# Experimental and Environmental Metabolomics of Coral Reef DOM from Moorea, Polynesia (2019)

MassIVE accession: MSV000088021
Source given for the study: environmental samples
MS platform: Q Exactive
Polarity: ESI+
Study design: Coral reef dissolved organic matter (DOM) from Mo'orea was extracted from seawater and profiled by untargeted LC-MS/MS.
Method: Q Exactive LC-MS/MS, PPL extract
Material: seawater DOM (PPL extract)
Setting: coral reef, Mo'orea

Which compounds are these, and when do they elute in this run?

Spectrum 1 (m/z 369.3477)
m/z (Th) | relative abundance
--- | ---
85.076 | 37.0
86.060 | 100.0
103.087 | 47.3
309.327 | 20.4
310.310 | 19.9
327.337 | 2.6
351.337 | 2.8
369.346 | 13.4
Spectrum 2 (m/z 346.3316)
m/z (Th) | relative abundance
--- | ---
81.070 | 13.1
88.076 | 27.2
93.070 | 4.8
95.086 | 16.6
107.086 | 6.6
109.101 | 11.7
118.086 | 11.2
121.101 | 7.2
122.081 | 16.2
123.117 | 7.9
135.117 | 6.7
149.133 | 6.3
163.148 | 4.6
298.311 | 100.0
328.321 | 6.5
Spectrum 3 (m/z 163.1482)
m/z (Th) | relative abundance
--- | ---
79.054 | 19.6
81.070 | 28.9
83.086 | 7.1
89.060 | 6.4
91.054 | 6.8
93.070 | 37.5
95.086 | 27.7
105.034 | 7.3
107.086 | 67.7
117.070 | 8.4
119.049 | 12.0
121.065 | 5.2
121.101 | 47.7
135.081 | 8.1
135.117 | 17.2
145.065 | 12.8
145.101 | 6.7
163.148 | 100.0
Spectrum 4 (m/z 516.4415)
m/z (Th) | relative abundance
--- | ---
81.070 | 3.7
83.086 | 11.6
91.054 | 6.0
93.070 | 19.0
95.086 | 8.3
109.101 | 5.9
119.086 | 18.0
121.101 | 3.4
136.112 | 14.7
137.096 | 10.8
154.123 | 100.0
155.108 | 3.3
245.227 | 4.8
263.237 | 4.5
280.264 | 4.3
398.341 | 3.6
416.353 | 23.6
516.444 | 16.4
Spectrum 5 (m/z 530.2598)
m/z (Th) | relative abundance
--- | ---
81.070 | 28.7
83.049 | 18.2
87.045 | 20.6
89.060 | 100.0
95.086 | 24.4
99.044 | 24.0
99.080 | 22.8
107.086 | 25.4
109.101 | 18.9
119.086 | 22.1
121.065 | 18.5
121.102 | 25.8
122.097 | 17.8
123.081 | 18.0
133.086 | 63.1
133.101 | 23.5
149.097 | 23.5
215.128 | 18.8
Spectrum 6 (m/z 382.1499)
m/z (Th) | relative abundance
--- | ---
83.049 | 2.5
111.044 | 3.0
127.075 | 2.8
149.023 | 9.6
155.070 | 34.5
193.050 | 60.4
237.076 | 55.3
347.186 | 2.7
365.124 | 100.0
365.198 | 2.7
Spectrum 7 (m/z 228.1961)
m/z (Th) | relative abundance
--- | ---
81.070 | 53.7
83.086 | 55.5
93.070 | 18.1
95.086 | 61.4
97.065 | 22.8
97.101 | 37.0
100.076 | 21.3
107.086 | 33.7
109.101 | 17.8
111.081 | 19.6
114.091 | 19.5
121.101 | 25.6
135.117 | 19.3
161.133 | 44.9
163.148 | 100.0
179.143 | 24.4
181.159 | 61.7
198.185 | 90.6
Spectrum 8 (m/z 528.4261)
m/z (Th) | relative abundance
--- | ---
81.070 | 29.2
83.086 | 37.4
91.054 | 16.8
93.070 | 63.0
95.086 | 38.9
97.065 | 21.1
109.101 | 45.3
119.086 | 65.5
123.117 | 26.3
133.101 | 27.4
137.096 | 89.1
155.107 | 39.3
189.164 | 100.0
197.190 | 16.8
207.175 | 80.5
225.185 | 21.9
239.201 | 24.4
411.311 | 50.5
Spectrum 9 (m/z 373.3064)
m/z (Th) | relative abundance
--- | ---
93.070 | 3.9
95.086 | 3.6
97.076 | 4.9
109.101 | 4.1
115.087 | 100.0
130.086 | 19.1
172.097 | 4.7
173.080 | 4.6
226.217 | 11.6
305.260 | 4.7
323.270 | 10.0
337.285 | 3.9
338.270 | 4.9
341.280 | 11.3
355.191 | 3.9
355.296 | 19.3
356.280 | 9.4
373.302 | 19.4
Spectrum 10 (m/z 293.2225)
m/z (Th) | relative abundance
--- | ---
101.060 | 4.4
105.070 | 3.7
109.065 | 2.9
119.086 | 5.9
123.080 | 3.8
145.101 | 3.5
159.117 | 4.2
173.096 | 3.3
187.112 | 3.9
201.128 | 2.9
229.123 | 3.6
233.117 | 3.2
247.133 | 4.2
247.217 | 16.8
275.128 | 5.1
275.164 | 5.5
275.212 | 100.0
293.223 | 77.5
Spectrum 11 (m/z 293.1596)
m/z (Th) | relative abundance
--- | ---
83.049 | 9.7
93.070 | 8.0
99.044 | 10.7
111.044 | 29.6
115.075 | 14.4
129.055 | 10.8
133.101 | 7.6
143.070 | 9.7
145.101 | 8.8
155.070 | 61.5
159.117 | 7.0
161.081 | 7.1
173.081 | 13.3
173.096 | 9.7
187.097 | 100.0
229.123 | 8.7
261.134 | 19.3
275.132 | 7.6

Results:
1 (369.3477): Ion C22H45N2O2+, likely [M+H]+ of C22H44N2O2; structure open. RT 11.5 min.
Possible structures for C22H44N2O2 [M+H]+ (probability): CCCCCCCCCCCCCCCCCC(=O)NCCNC(C)=O (in silico), p=17%; none of these, p=83%
Annotated peaks: 369.346 C22H45N2O2+ (precursor); 310.310 C20H40NO+; 309.327 C20H41N2+; 103.087 C4H11N2O+; 86.060 C4H8NO+; 85.076 C4H9N2+
2 (346.3316): Composition C20H44NO3+; not identified further. RT 10.0 min.
Possible structures for C20H44NO3 [M]+ (probability): CCCCCCCCCCCCCCCC[N+](O)(CCO)CCO (in silico), p=18%; none of these, p=82%
Annotated peaks: 328.321 C20H42NO2+; 298.311 C19H40NO+; 163.148 C12H19+; 149.133 C11H17+; 135.117 C10H15+; 123.117 C9H15+; 122.081 C4H12NO3+; 121.101 C9H13+; 118.086 C5H12NO2+; 109.101 C8H13+; 107.086 C8H11+; 95.086 C7H11+; 93.070 C7H9+; 88.076 C4H10NO+; 81.070 C6H9+
3 (163.1482): Composition C12H19+; not identified further. Possibly formed in the source. RT 6.8 min.
Annotated peaks: 163.148 C12H19+ (precursor); 135.117 C10H15+; 121.101 C9H13+; 107.086 C8H11+; 95.086 C7H11+; 93.070 C7H9+; 91.054 C7H7+; 83.086 C6H11+; 81.070 C6H9+; 79.054 C6H7+
4 (516.4415): Composition C33H58NO3+; not identified further. RT 12.5 min.
Annotated peaks: 516.444 C33H58NO3+ (precursor); 416.353 C27H46NO2+; 280.264 C18H34NO+; 263.237 C18H31O+; 245.227 C18H29+; 154.123 C9H16NO+; 137.096 C9H13O+; 136.112 C9H14N+; 119.086 C9H11+; 109.101 C8H13+; 95.086 C7H11+; 93.070 C7H9+; 91.054 C7H7+; 83.086 C6H11+
5 (530.2598): Ion C25H40NO11+, likely [M+NH4]+ of C25H36O11; structure open. RT 8.1 min.
Annotated peaks: 215.128 C11H19O4+; 149.097 C10H13O+; 133.101 C10H13+; 133.086 C6H13O3+; 123.081 C8H11O+; 121.102 C9H13+; 121.065 C8H9O+; 119.086 C9H11+; 109.101 C8H13+; 107.086 C8H11+; 99.080 C6H11O+; 99.044 C5H7O2+; 95.086 C7H11+; 89.060 C4H9O2+; 87.045 C4H7O2+; 83.049 C5H7O+; 81.070 C6H9+
6 (382.1499): Ion C18H24NO8+, likely [M+NH4]+ of C18H20O8; structure open. Likely class: Carboxylic acids and derivatives. RT 9.1 min.
Possible structures for C18H20O8 [M+NH4]+ (probability): O=C1CCCCC(=O)OCCOC(=O)c2cccc(c2)C(=O)OCCO1, p=15%; O=C1CCCCC(=O)OCCOC(=O)c2ccccc2C(=O)OCCO1 (in silico), p=5%; O=C1CCCCC(=O)OCCOC(=O)c2ccc(cc2)C(=O)OCCO1 (in silico), p=3%; none of these, p=77%
Annotated peaks: 365.124 C18H21O8+; 237.076 C12H13O5+; 193.050 C10H9O4+; 155.070 C8H11O3+; 149.023 C8H5O3+
7 (228.1961): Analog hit: 3-hydroxylauric acid | CCCCCCCCCC(O)CC(=O)O | [M+H-H2O]+ | delta +29.0265 | +CH3N. That gives C13H26NO2+. The link is tentative. RT 9.0 min.
Annotated peaks: 181.159 C12H21O+; 163.148 C12H19+; 135.117 C10H15+; 121.101 C9H13+; 114.091 C6H12NO+; 111.081 C7H11O+; 109.101 C8H13+; 107.086 C8H11+; 100.076 C5H10NO+; 97.101 C7H13+; 97.065 C6H9O+; 95.086 C7H11+; 93.070 C7H9+; 83.086 C6H11+; 81.070 C6H9+
8 (528.4261): Composition C30H58NO6+; not identified further. RT 12.3 min.
Annotated peaks: 411.311 C24H43O5+; 239.201 C15H27O2+; 225.185 C14H25O2+; 207.175 C14H23O+; 197.190 C13H25O+; 189.164 C14H21+; 155.107 C9H15O2+; 137.096 C9H13O+; 133.101 C10H13+; 123.117 C9H15+; 119.086 C9H11+; 109.101 C8H13+; 97.065 C6H9O+; 95.086 C7H11+; 93.070 C7H9+; 91.054 C7H7+; 83.086 C6H11+; 81.070 C6H9+
9 (373.3064): Ion C20H41N2O4+, likely [M+H]+ of C20H40N2O4; structure open. RT 8.8 min.
Possible structures for C20H40N2O4 [M+H]+ (probability): CCCCCCCCCCCCC(O)CC(=O)NC(CCCN)C(=O)O (in silico), p=6%; none of these, p=94%
Annotated peaks: 373.302 C20H41N2O4+ (precursor); 356.280 C20H38NO4+; 355.296 C20H39N2O3+; 341.280 C19H37N2O3+; 338.270 C20H36NO3+; 323.270 C19H35N2O2+; 305.260 C19H33N2O+; 226.217 C14H28NO+; 173.080 C8H13O4+; 172.097 C8H14NO3+; 130.086 C6H12NO2+; 115.087 C5H11N2O+; 109.101 C8H13+; 97.076 C5H9N2+
10 (293.2225): Composition C17H29N2O2+; not identified further. RT 6.6 min.
Annotated peaks: 293.223 C17H29N2O2+ (precursor); 275.212 C17H27N2O+; 247.217 C16H27N2+; 159.117 C12H15+; 119.086 C9H11+; 101.060 C5H9O2+
11 (293.1596): Ion C13H25O7+, likely [M+H]+ of C13H24O7; structure open. RT 5.3 min.
Annotated peaks: 261.134 C12H21O6+; 187.097 C9H15O4+; 173.096 C12H13O+; 173.081 C8H13O4+; 161.081 C7H13O4+; 159.117 C12H15+; 155.070 C8H11O3+; 145.101 C11H13+; 143.070 C7H11O3+; 133.101 C10H13+; 129.055 C6H9O3+; 115.075 C6H11O2+; 111.044 C6H7O2+; 99.044 C5H7O2+; 93.070 C7H9+; 83.049 C5H7O+
